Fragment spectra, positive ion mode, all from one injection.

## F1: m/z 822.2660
[205.0492,100] C11H9O4+;[223.0596,69] C11H11O5+;[163.0387,29] C9H7O3+;[191.0336,20] C10H7O4+;
[177.0543,14] C10H9O3+;[241.0702,14] C11H13O6+;[135.0439,6] C8H7O2+;[209.0441,5] C10H9O5+;
[195.0649,5] C10H11O4+
Assignment: Likely formula C34H44O22 ([M+NH4]+, ion C34H48NO22+). Estimated probability 0.97. Elutes at 3.9 min.

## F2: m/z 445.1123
[177.0545,100] C10H9O3+;[205.0492,75] C11H9O4+;[163.0387,34] C9H7O3+;[135.0440,33] C8H7O2+;
[223.0595,29] C11H11O5+;[145.0280,28] C9H5O2+;[195.0649,22] C10H11O4+;[191.0338,21] C10H7O4+;
[167.0703,18] C9H11O3+;[153.0544,11] C8H9O3+;[181.0495,6] C9H9O4+
Assignment: The ion is C22H21O10+. Estimated probability 0.93. Elutes at 3.9 min.

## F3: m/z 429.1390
[147.0439,100] C9H7O2+;[189.0544,75] C11H9O3+;[175.0387,35] C10H7O3+;[165.0545,31] C9H9O3+;
[179.0699,23] C10H11O3+;[207.0650,22] C11H11O4+;[119.0492,14] C8H7O+;[193.0494,10] C10H9O4+;
[253.0698,5] C12H13O6+;[91.0546,5] C7H7+;[249.0753,5] C13H13O5+
Assignment: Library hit: Daphylloside; C19H26O12; [M+H-H2O]+; COC(=O)C1=COC(OC2OC(CO)C(O)C(O)C2O)C2C(COC(C)=O)=CC(O)C12. No standard was run, so an isomer is possible. Class: Prenol lipids. Elutes at 4.1 min.

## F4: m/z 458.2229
[85.0288,100] C4H5O2+;[145.0493,95] C6H9O4+;[127.0389,44] C6H7O3+;[163.0598,24] C6H11O5+;
[97.0287,23] C5H5O2+;[91.0393,9] C3H7O3+;[109.0285,7] C6H5O2+;[144.0651,7];
[69.0341,5] C4H5O+
Assignment: Likely formula C18H32O12 ([M+NH4]+, ion C18H36NO12+). Estimated probability 0.98. Elutes at 4.2 min.

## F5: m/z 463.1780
[463.1784,100] precursor;[347.0942,78] C12H20NaO10+;[287.0548,22];[338.0971,9];
[338.0450,4]
Assignment: Likely formula C18H32O12 ([M+Na]+, ion C18H32NaO12+). Another ion of the same compound would help confirm this. Estimated probability 0.92. Elutes at 4.2 min.

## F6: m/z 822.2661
[205.0493,100] C11H9O4+;[223.0597,79] C11H11O5+;[163.0387,37] C9H7O3+;[191.0336,18] C10H7O4+;
[177.0544,17] C10H9O3+;[241.0703,15] C11H13O6+;[135.0439,6] C8H7O2+;[209.0440,5] C10H9O5+;
[195.0649,5] C10H11O4+
Assignment: Likely formula C34H44O22 ([M+NH4]+, ion C34H48NO22+). Estimated probability 0.97. Elutes at 4.3 min.

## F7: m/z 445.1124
[177.0544,100] C10H9O3+;[205.0493,46] C11H9O4+;[135.0439,38] C8H7O2+;[163.0388,34] C9H7O3+;
[145.0282,28] C9H5O2+;[195.0648,23] C10H11O4+;[167.0700,17] C9H11O3+;[223.0605,12] C11H11O5+;
[153.0544,10] C8H9O3+;[191.0336,8] C10H7O4+;[181.0491,6] C9H9O4+
Assignment: The ion is C22H21O10+. Estimated probability 0.93. Elutes at 4.3 min.

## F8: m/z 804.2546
[205.0492,100] C11H9O4+;[223.0597,82] C11H11O5+;[163.0383,36] C9H7O3+;[177.0540,15] C10H9O3+;
[191.0331,14] C10H7O4+;[241.0714,14] C11H13O6+;[135.0441,7] C8H7O2+;[797.4217,6];
[175.0037,5];[651.9675,5];[333.3747,5]
Assignment: Likely formula C34H42O21 ([M+NH4]+, ion C34H46NO21+). Estimated probability 0.98. Elutes at 4.3 min.

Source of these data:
Species: Morinda citrifolia
Acquired on: Orbitrap Fusion
Sample: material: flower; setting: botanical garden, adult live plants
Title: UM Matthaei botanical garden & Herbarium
